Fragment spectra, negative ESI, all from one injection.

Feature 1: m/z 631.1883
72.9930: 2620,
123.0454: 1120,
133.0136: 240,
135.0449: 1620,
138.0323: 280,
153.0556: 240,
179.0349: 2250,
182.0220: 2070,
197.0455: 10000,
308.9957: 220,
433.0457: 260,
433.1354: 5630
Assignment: Tentative composition C27H35O17-. Estimated probability 0.81. Energy setting: 27.5.
Peak assignments: m/z 433.1354 C18H25O12-; m/z 197.0455 C9H9O5-; m/z 182.0220 C8H6O5-•; m/z 179.0349 C9H7O4-; m/z 135.0449 C8H7O2-; m/z 123.0454 C7H7O2-; m/z 72.9930 C2HO3-

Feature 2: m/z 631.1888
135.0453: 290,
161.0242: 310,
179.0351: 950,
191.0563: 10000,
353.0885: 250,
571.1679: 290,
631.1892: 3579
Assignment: Likely formula C27H36O17 ([M-H]-, ion C27H35O17-). Estimated probability 0.94. Energy setting: 27.5.
Peak assignments: m/z 631.1892 C27H35O17- precursor; m/z 191.0563 C7H11O6-; m/z 179.0351 C9H7O4-

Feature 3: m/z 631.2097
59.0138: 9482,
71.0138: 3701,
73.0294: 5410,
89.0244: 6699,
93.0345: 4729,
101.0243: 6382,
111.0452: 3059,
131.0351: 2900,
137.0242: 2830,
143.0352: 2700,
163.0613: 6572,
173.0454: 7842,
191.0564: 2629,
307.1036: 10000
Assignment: Tentative composition C24H39O19-. Estimated probability 0.89. Energy setting: 27.5.
Peak assignments: m/z 307.1036 C12H19O9-; m/z 191.0564 C7H11O6-; m/z 173.0454 C7H9O5-; m/z 163.0613 C6H11O5-; m/z 143.0352 C6H7O4-; m/z 137.0242 C7H5O3-; m/z 131.0351 C5H7O4-; m/z 111.0452 C6H7O2-; m/z 101.0243 C4H5O3-; m/z 93.0345 C6H5O-; m/z 89.0244 C3H5O3-; m/z 73.0294 C3H5O2-; m/z 71.0138 C3H3O2-; m/z 59.0138 C2H3O2-

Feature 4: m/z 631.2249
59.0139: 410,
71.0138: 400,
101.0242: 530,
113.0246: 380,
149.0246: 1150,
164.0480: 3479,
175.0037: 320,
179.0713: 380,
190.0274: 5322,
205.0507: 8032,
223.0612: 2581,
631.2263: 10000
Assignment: Likely formula C28H40O16 ([M-H]-, ion C28H39O16-). Estimated probability 0.97. Energy setting: 27.5.
Peak assignments: m/z 631.2263 C28H39O16- precursor; m/z 223.0612 C11H11O5-; m/z 205.0507 C11H9O4-; m/z 190.0274 C10H6O4-•; m/z 179.0713 C10H11O3-; m/z 164.0480 C9H8O3-•; m/z 149.0246 C8H5O3-; m/z 113.0246 C5H5O3-; m/z 101.0242 C4H5O3-; m/z 71.0138 C3H3O2-; m/z 59.0139 C2H3O2-

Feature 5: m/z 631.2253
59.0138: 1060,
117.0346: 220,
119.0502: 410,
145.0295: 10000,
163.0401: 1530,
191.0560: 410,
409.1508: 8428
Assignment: Composition C28H39O16-; not identified further. Estimated probability 0.99. Energy setting: 27.5.
Peak assignments: m/z 409.1508 C20H25O9-; m/z 191.0560 C7H11O6-; m/z 163.0401 C9H7O3-; m/z 145.0295 C9H5O2-; m/z 119.0502 C8H7O-; m/z 59.0138 C2H3O2-

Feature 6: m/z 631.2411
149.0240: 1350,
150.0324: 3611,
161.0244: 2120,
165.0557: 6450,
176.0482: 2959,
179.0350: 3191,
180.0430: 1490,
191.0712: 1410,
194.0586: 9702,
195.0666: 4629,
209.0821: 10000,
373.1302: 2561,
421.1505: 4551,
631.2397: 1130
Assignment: Composition C32H39O13-; not identified further. Estimated probability 1.00. Energy setting: 27.5.
Peak assignments: m/z 631.2397 C32H39O13- precursor; m/z 421.1505 C21H25O9-; m/z 373.1302 C20H21O7-; m/z 209.0821 C11H13O4-; m/z 195.0666 C10H11O4-; m/z 194.0586 C10H10O4-•; m/z 191.0712 C11H11O3-; m/z 180.0430 C9H8O4-•; m/z 179.0350 C9H7O4-; m/z 176.0482 C10H8O3-•; m/z 165.0557 C9H9O3-; m/z 161.0244 C9H5O3-; m/z 150.0324 C8H6O3-•; m/z 149.0240 C8H5O3-

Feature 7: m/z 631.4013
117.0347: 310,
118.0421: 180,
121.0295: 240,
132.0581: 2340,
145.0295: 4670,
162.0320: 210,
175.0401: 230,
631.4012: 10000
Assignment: Likely formula C40H56O6 ([M-H]-, ion C40H55O6-). Likely class: Prenol lipids. Estimated probability 0.97. Energy setting: 27.5.
Peak assignments: m/z 631.4012 C40H55O6- precursor; m/z 175.0401 C10H7O3-; m/z 145.0295 C9H5O2-; m/z 132.0581 C9H8O-•; m/z 121.0295 C7H5O2-; m/z 117.0347 C8H5O-

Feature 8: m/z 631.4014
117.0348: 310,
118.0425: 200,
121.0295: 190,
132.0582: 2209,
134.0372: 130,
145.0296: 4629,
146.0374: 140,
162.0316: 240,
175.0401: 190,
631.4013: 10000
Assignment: Likely formula C40H56O6 ([M-H]-, ion C40H55O6-). Estimated probability 0.97. Energy setting: 27.5.
Peak assignments: m/z 631.4013 C40H55O6- precursor; m/z 175.0401 C10H7O3-; m/z 145.0296 C9H5O2-; m/z 132.0582 C9H8O-•; m/z 121.0295 C7H5O2-; m/z 117.0348 C8H5O-

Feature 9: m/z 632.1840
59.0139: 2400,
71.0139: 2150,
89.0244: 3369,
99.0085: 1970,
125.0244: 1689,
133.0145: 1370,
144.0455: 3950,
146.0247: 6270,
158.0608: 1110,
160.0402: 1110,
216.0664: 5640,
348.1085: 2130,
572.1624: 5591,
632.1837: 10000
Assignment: Composition C26H34NO17-; not identified further. Estimated probability 0.95. Energy setting: 27.5.
Peak assignments: m/z 632.1837 C26H34NO17- precursor; m/z 572.1624 C24H30NO15- (C2H4O2 lost); m/z 348.1085 C17H18NO7-; m/z 216.0664 C12H10NO3-; m/z 160.0402 C9H6NO2-; m/z 158.0608 C10H8NO-; m/z 144.0455 C9H6NO-; m/z 133.0145 C4H5O5-; m/z 125.0244 C6H5O3-; m/z 99.0085 C4H3O3-; m/z 89.0244 C3H5O3-; m/z 71.0139 C3H3O2-; m/z 59.0139 C2H3O2-

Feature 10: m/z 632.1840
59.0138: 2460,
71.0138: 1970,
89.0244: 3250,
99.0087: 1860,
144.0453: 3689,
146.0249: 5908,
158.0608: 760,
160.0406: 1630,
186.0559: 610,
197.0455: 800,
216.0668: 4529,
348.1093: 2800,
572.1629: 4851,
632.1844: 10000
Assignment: Composition C26H34NO17-; not identified further. Estimated probability 0.95. Energy setting: 27.5.
Peak assignments: m/z 632.1844 C26H34NO17- precursor; m/z 572.1629 C24H30NO15- (C2H4O2 lost); m/z 348.1093 C17H18NO7-; m/z 216.0668 C12H10NO3-; m/z 197.0455 C9H9O5-; m/z 186.0559 C11H8NO2-; m/z 160.0406 C9H6NO2-; m/z 158.0608 C10H8NO-; m/z 144.0453 C9H6NO-; m/z 99.0087 C4H3O3-; m/z 89.0244 C3H5O3-; m/z 71.0138 C3H3O2-; m/z 59.0138 C2H3O2-

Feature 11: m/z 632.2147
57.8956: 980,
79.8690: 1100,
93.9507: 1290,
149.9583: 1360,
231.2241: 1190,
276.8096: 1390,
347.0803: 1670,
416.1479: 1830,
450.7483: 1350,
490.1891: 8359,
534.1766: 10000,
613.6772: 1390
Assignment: Unassigned. Energy setting: 27.5.

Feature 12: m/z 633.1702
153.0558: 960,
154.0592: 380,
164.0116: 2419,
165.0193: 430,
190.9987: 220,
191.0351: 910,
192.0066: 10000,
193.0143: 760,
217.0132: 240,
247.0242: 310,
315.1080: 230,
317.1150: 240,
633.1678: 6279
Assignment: Unknown. Energy setting: 27.5.

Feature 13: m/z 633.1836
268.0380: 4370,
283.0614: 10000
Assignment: Likely formula C30H34O15 ([M-H]-, ion C30H33O15-). Estimated probability 0.91. Energy setting: 27.5.
Peak assignments: m/z 283.0614 C16H11O5-; m/z 268.0380 C15H8O5-•
Candidates for C30H34O15 [M-H]-, with the chance of each: Linarin 4'''-acetate, COc1ccc(-c2cc(=O)c3c(O)cc(OC4OC(COC5OC(C)C(OC(C)=O)C(O)C5O)C(O)C(O)C4O)cc3o2)cc1 0.20; none of these 0.80

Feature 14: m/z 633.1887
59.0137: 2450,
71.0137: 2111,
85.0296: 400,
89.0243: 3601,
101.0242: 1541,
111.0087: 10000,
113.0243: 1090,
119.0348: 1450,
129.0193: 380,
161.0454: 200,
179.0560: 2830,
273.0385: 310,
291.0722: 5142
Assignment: Composition C23H37O20-; not identified further. Estimated probability 1.00. Energy setting: 27.5.
Peak assignments: m/z 291.0722 C11H15O9-; m/z 179.0560 C6H11O6-; m/z 119.0348 C4H7O4-; m/z 113.0243 C5H5O3-; m/z 111.0087 C5H3O3-; m/z 101.0242 C4H5O3-; m/z 89.0243 C3H5O3-; m/z 85.0296 C4H5O2-; m/z 71.0137 C3H3O2-; m/z 59.0137 C2H3O2-

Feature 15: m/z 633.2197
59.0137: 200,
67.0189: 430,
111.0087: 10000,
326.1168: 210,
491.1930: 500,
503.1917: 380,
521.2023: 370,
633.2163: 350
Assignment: Composition C31H37O14-; not identified further. Estimated probability 0.98. Energy setting: 27.5.
Peak assignments: m/z 633.2163 C31H37O14- precursor; m/z 491.1930 C25H31O10-; m/z 111.0087 C5H3O3-; m/z 67.0189 C4H3O-

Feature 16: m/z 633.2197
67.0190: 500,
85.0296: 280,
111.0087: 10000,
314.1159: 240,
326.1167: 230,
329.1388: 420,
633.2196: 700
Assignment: Composition C31H37O14-; not identified further. Estimated probability 0.98. Energy setting: 27.5.
Peak assignments: m/z 633.2196 C31H37O14- precursor; m/z 329.1388 C19H21O5-; m/z 111.0087 C5H3O3-; m/z 67.0190 C4H3O-

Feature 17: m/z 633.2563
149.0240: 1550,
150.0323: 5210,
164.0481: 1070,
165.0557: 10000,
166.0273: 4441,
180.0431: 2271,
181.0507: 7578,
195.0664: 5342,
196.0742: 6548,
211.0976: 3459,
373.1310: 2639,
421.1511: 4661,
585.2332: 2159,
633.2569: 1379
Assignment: Composition C32H41O13-; not identified further. Likely class: Dibenzylbutane lignans. Estimated probability 1.00. Energy setting: 27.5.
Peak assignments: m/z 633.2569 C32H41O13- precursor; m/z 585.2332 C31H37O11- (CH4O2 lost); m/z 421.1511 C21H25O9-; m/z 373.1310 C20H21O7-; m/z 211.0976 C11H15O4-; m/z 196.0742 C10H12O4-•; m/z 195.0664 C10H11O4-; m/z 181.0507 C9H9O4-; m/z 180.0431 C9H8O4-•; m/z 166.0273 C8H6O4-•; m/z 165.0557 C9H9O3-; m/z 164.0481 C9H8O3-•; m/z 150.0323 C8H6O3-•; m/z 149.0240 C8H5O3-

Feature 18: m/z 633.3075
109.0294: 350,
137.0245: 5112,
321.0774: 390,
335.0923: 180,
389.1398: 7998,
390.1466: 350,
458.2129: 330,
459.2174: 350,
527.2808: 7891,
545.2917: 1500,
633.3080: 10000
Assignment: Unknown. Energy setting: 27.5.

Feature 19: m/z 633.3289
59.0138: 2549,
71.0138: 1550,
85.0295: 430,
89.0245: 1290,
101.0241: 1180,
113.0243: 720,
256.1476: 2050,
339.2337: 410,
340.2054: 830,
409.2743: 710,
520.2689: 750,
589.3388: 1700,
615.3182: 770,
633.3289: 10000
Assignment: Likely formula C34H50O11 ([M-H]-, ion C34H49O11-). Estimated probability 0.97. Energy setting: 27.5.
Peak assignments: m/z 633.3289 C34H49O11- precursor; m/z 615.3182 C34H47O10- (H2O lost); m/z 589.3388 C33H49O9- (CO2 lost); m/z 520.2689 C28H40O9-•; m/z 409.2743 C27H37O3-; m/z 340.2054 C22H28O3-•; m/z 339.2337 C23H31O2-; m/z 256.1476 C17H20O2-•; m/z 113.0243 C5H5O3-; m/z 101.0241 C4H5O3-; m/z 89.0245 C3H5O3-; m/z 85.0295 C4H5O2-; m/z 71.0138 C3H3O2-; m/z 59.0138 C2H3O2-

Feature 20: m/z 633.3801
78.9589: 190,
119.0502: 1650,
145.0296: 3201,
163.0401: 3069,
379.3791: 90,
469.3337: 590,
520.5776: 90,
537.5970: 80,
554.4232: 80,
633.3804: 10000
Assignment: Likely formula C39H54O7 ([M-H]-, ion C39H53O7-). Estimated probability 0.93. Energy setting: 27.5.
Peak assignments: m/z 633.3804 C39H53O7- precursor; m/z 469.3337 C30H45O4-; m/z 163.0401 C9H7O3-; m/z 145.0296 C9H5O2-; m/z 119.0502 C8H7O-

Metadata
Source given for the study: Coptis chinensis
Instrument: Q Exactive
Title: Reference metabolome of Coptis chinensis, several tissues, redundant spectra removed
